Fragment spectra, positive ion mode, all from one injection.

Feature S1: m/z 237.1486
135.081 32 C9H11O+
136.086 2
181.086 100 C10H13O3+ loss of C4H8
182.089 8
237.148 36 C14H21O3+ precursor
What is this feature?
Composition C14H21O3+; not identified further. Confidence 1.00. Elutes at 5.3 min.

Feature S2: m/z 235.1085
86.909 4
98.976 3
115.050 3 C4H7N2O2+
117.058 7
121.103 2
130.064 7
132.079 4
135.077 3 C4H11N2O3+
138.975 3
142.046 3
150.092 48 C9H12NO+ loss of C3H3NO2
155.974 2
160.076 2 C10H10NO+ loss of C2H5NO2
178.086 15 C10H12NO2+ loss of C2H3NO
179.089 2
189.103 39 C11H13N2O+ loss of CH2O2
199.059 3
212.081 4
216.113 4
217.128 4
225.086 5
235.107 100 C12H15N2O3+ precursor
What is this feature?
Likely formula C12H14N2O3 ([M+H]+, ion C12H15N2O3+). Class: Carboxylic acids and derivatives. Confidence 0.92. Elutes at 5.0 min.
Structure candidates for C12H14N2O3 [M+H]+, most likely first: C=CCCc1ccc(C(=O)NCC(=O)O)nc1 (in silico) 15% | none of these 85%

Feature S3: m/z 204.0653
97.990 3
111.115 8
130.066 12 C9H8N+ loss of C2H2O3
140.115 2
145.000 5
145.079 2
145.167 6
157.102 6
158.060 100 C10H8NO+ loss of CH2O2
159.059 8
159.125 3
162.992 3
180.080 3
181.017 4
188.065 4
195.018 4
204.066 16 C11H10NO3+ precursor
What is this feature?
Composition C11H10NO3+; not identified further. Confidence 0.90. Elutes at 4.9 min.

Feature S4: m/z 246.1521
77.041 3
93.065 2
107.086 9 C8H11+
109.101 18 C8H13+
110.096 2
115.053 2
116.072 4
123.114 3
133.102 17 C10H13+
134.103 3
151.111 6 C10H15O+ loss of C2H9NOS
152.116 2
169.122 10 C10H17O2+ loss of C2H7NS
181.019 2
185.119 2
200.172 2
204.106 3
214.109 3
229.126 100 C12H21O2S+ loss of NH3
230.128 16
236.096 4
246.152 17 C12H24NO2S+ precursor
What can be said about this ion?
Ion formula probably C12H24NO2S+. Confidence 0.59. Elutes at 4.9 min.

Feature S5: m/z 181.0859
95.085 3
97.970 2
105.032 2
109.102 3 C8H13+ loss of C2O3
128.116 3
131.974 2
135.038 3
135.080 78 C9H11O+ loss of CH2O2
135.119 2
136.086 6
139.077 4
139.967 2
141.960 5
143.120 2
157.976 2
159.072 6
162.063 5
168.020 2
168.081 9
181.085 100 C10H13O3+ precursor
Identity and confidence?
Likely formula C10H12O3 ([M+H]+, ion C10H13O3+). Confidence 0.95. Elutes at 5.3 min.
Structure candidates for C10H12O3 [M+H]+, most likely first: Ethyl (R)-(-)-mandelate, CCOC(=O)C(O)c1ccccc1 15% | none of these 85%

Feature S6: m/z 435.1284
119.050 2
121.064 22 C8H9O+
122.068 3
137.060 7 C8H9O2+
149.060 54 C9H9O2+
150.064 4
159.031 3
165.055 18 C9H9O3+
213.092 4
241.087 3
254.176 3
259.097 100 C15H15O4+
260.099 16
272.190 3
433.219 3
435.129 8 C21H23O10+ precursor
Best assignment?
Likely formula C21H22O10 ([M+H]+, ion C21H23O10+). Confidence 0.94. Elutes at 4.8 min.
Structure candidates for C21H22O10 [M+H]+, most likely first: CC(C(=O)c1ccc(OC2OC(C(=O)O)C(O)C(O)C2O)cc1O)c1ccc(O)cc1 23% | none of these 77%

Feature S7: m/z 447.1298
123.044 17 C7H7O2+
133.067 3
137.060 71 C8H9O2+
138.061 4
161.059 5 C10H9O2+
210.060 3
243.110 3
244.923 4
271.056 8
271.096 100 C16H15O4+
272.094 8
281.081 3
282.179 4
283.143 4
285.195 3
301.120 3
318.096 3
329.131 3
404.082 3
411.092 3
444.293 4
445.306 11
Annotation?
Composition C22H23O10+; not identified further. Confidence 0.92. Elutes at 5.2 min.

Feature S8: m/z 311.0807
92.050 3 C6H6N+
108.045 4 C6H6NO+
127.051 1 C5H7N2O2+
141.056 1
154.062 2
155.068 1
156.012 14 C6H6NO2S+
156.077 21 C6H10N3O2+
157.012 1
157.056 1
157.078 2
173.058 1
218.022 3 C6H8N3O4S+ loss of C6H7N
230.081 1
236.035 1
245.103 4 C12H13N4O2+ loss of H2O2S
311.081 100 C12H15N4O4S+ precursor
Which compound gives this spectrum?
Sulfadimethoxine, C12H14N4O4S, [M+H]+, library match (level 2). SMILES COc1cc(NS(=O)(=O)c2ccc(N)cc2)nc(OC)n1 Ambiguous: Sulfadoxine (COc1ncnc(NS(=O)(=O)c2ccc(N)cc2)c1OC) fits too. Belongs to Benzene and substituted derivatives. Elutes at 4.8 min.

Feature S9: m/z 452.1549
121.064 18 C8H9O+
149.059 58 C9H9O2+
150.062 5
165.055 21 C9H9O3+
180.101 4 C10H14NO2+
203.054 3
207.137 4
225.104 7
235.143 7
237.111 4
247.092 6
251.161 41
252.167 4
259.097 100 C15H15O4+
260.098 23
261.096 3
278.067 3
399.120 3
429.207 7
435.131 54 C21H23O10+ loss of NH3
436.129 7
437.175 5
Which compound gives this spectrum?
Likely formula C21H22O10 ([M+NH4]+, ion C21H26NO10+). Confidence 0.93. Elutes at 4.8 min.
Structure candidates for C21H22O10 [M+NH4]+, most likely first: CC(C(=O)c1ccc(OC2OC(C(=O)O)C(O)C(O)C2O)cc1O)c1ccc(O)cc1 17% | none of these 83%

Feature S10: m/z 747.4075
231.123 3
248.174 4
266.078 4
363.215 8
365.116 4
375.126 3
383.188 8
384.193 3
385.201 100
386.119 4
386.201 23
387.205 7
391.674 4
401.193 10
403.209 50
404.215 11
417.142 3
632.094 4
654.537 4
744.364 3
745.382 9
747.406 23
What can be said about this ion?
Composition C42H60NaO10+; not identified further. Confidence 0.95. Elutes at 5.4 min.

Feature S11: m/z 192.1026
98.974 5
124.083 5
126.103 3
130.064 11
131.081 14
133.101 8 C10H13+ loss of CHNO2
135.079 6
143.088 6
146.096 91 C10H12N+ loss of CH2O2
147.103 10
148.934 5
150.068 8
153.063 5
156.985 5
170.971 6
171.963 4
181.059 6
185.035 9
188.026 9
189.101 6
192.101 100 C11H14NO2+ precursor
Best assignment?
Composition C11H14NO2+; not identified further. Confidence 0.97. Elutes at 5.1 min.

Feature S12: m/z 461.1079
181.086 3
213.053 4
214.063 3
237.150 7
242.064 2
269.140 6
279.165 2
283.063 3
285.077 100 C16H13O5+
286.076 18
287.087 8
288.088 4
295.108 2
303.157 2
441.209 2
459.232 5
461.111 22 C22H21O11+ precursor
Which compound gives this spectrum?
Composition C22H21O11+; not identified further. Confidence 0.95. Elutes at 5.3 min.

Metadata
Sample origin: Mus musculus
Acquired on: Bruker impact HD (Q-TOF)
Preparation in this study: Tissue and biofluid extracts analysed by LC-MS/MS on a Bruker impact HD Q-TOF.
Material: urine
Treatment: poly(I:C) (maternal immune stimulation)
Time: embryonic day 17.5
Study: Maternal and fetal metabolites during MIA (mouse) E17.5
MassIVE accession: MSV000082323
